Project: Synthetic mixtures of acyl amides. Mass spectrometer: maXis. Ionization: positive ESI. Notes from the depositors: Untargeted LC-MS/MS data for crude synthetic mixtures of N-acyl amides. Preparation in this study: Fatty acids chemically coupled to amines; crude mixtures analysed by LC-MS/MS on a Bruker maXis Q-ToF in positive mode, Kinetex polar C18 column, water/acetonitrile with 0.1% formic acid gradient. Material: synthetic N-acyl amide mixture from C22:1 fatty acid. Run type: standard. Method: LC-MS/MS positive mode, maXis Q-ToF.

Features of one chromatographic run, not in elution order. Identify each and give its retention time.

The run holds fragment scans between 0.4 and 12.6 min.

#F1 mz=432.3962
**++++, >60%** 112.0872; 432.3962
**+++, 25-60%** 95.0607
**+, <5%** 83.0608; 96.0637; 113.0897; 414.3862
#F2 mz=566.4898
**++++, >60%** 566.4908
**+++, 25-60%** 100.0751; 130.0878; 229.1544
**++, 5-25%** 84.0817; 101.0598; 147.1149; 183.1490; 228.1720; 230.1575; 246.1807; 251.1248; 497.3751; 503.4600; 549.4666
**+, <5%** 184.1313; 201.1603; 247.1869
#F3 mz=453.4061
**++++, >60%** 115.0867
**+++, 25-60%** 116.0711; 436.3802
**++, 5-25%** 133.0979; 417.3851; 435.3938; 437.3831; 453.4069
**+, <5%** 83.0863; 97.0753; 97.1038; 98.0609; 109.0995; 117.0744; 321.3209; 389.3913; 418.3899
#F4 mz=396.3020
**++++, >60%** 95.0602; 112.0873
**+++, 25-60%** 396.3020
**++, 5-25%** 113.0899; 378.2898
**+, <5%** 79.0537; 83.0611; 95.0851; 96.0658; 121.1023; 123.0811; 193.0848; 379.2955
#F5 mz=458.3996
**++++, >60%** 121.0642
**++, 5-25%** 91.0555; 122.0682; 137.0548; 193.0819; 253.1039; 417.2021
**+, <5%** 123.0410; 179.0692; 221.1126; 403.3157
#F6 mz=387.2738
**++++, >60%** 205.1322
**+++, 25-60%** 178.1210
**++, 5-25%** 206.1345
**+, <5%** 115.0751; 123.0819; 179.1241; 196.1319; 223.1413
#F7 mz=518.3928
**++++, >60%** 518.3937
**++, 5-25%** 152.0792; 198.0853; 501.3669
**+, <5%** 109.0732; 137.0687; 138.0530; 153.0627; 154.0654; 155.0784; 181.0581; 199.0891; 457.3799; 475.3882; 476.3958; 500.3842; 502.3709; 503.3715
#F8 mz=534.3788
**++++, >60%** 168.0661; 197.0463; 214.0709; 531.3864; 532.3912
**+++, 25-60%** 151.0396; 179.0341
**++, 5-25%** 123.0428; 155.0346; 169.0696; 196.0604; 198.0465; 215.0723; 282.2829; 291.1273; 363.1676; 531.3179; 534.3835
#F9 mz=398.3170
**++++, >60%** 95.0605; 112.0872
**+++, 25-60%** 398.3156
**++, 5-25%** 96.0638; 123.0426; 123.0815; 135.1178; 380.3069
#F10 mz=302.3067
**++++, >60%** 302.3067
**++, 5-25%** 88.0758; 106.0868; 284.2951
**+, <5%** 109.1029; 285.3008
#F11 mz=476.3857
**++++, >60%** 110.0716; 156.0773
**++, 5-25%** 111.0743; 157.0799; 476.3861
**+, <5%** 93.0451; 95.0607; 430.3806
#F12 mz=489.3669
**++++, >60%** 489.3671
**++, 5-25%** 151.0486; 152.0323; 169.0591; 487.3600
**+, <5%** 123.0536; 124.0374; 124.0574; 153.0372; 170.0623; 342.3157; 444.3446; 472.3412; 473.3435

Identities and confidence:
F1 (432.3962): Composition C27H50N3O+; not identified further. Retention time: 7.8 min.
F2 (566.4898): Composition C33H64N3O4+; not identified further. Class: Carboxylic acids and derivatives. Retention time: 8.0 min.
F3 (453.4061): C27H53N2O3+; most likely C27H52N2O3 as [M+H]+. No structure assigned. Class: Carboxylic acids and derivatives. Retention time: 7.6 min.
F4 (396.3020): [M+H]+ of *NCCc1ncc[nH]1 with * = one 20:5 acyl chain, C25H37N3O; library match, given at the level the spectrum supports. The chain is known only by its carbons and double bonds. Retention time: 6.2 min.
F5 (458.3996): Composition C30H52NO2+; not identified further. Class: Phenols. Retention time: 8.6 min.
F6 (387.2738): Composition C20H36N4NaO2+; not identified further. Retention time: 4.4 min.
F7 (518.3928): C28H53N3NaO4+; most likely C28H53N3O4 as [M+Na]+. No structure assigned. Retention time: 8.8 min.
F8 (534.3788): Composition C31H52NO6+; not identified further. Retention time: 8.8 min.
F9 (398.3170): C25H40N3O+; most likely C25H39N3O as [M+H]+. No structure assigned. Class: Fatty Acyls. Retention time: 6.5 min.
F10 (302.3067): Composition C18H40NO2+; not identified further. Class: Fatty Acyls. Retention time: 6.1 min.
F11 (476.3857): Composition C28H50N3O3+; not identified further. Class: Carboxylic acids and derivatives. Retention time: 7.6 min.
F12 (489.3669): C27H50N2NaO4+; most likely C27H50N2O4 as [M+Na]+. No structure assigned. Class: Carboxylic acids and derivatives. Retention time: 8.9 min.
